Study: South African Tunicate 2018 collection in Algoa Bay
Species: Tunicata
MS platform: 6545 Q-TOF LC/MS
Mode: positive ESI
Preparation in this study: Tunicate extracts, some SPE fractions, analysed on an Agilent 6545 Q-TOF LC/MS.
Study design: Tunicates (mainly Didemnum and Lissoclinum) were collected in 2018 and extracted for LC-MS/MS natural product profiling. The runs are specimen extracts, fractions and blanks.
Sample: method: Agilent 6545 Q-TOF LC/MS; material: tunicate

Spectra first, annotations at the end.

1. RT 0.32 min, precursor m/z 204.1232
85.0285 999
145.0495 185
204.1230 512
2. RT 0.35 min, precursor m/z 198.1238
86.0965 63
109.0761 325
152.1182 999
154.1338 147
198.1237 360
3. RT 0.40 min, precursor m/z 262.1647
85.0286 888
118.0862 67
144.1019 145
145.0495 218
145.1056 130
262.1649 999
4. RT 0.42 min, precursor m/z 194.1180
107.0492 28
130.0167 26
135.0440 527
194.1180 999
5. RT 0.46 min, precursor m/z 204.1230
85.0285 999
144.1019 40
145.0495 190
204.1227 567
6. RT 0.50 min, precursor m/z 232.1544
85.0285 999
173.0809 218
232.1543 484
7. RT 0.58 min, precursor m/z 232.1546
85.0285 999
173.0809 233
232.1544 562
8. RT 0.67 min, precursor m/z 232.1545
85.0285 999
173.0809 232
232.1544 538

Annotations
1 (204.1232): Ion formula C9H18NO4+; adduct and structure open. Class: Carboxylic acids and derivatives.
Fragment ions: 85.0285 C4H5O2+; 145.0495 C6H9O4+ (loss of C3H9N); 204.1230 C9H18NO4+ precursor
2 (198.1238): Ion C9H16N3O2+, likely [M+H]+ of C9H15N3O2; structure open. Class: Carboxylic acids and derivatives.
Chance of each structure for C9H15N3O2 [M+H]+: 2-(dimethylamino)-3-(1-methylimidazol-4-yl)propanoic acid, CN(C)C(Cc1cn(C)cn1)C(=O)O, p=42%; other, p=58%
Fragment ions: 86.0965 C5H12N+; 109.0761 C6H9N2+ (loss of C3H7NO2); 152.1182 C8H14N3+ (loss of CH2O2); 154.1338 C8H16N3+ (loss of CO2); 198.1237 C9H16N3O2+ precursor
3 (262.1647): CAR 5:0;O, C12H23NO5, [M+H]+; acylcarnitine by its class-specific fragments. Only the carbons, unsaturation and extra oxygens of the chain are known.
Fragment ions: 85.0286 C4H5O2+; 118.0862 C5H12NO2+; 144.1019 C7H14NO2+; 145.0495 C6H9O4+; 262.1649 C12H24NO5+ precursor
4 (194.1180): Ion formula C11H16NO2+; adduct and structure open.
Fragment ions: 107.0492 C7H7O+ (loss of C4H9NO); 135.0440 C8H7O2+ (loss of C3H9N); 194.1180 C11H16NO2+ precursor
5 (204.1230): Ion formula C9H18NO4+; adduct and structure open. Class: Carboxylic acids and derivatives.
Fragment ions: 85.0285 C4H5O2+; 144.1019 C7H14NO2+ (loss of C2H4O2); 145.0495 C6H9O4+ (loss of C3H9N); 204.1227 C9H18NO4+ precursor
6 (232.1544): Ion formula C11H22NO4+; adduct and structure open.
Fragment ions: 85.0285 C4H5O2+; 173.0809 C8H13O4+ (loss of C3H9N); 232.1543 C11H22NO4+ precursor
7 (232.1546): Ion formula C11H22NO4+; adduct and structure open.
Fragment ions: 85.0285 C4H5O2+; 173.0809 C8H13O4+ (loss of C3H9N); 232.1544 C11H22NO4+ precursor
8 (232.1545): Ion formula C11H22NO4+; adduct and structure open.
Fragment ions: 85.0285 C4H5O2+; 173.0809 C8H13O4+ (loss of C3H9N); 232.1544 C11H22NO4+ precursor
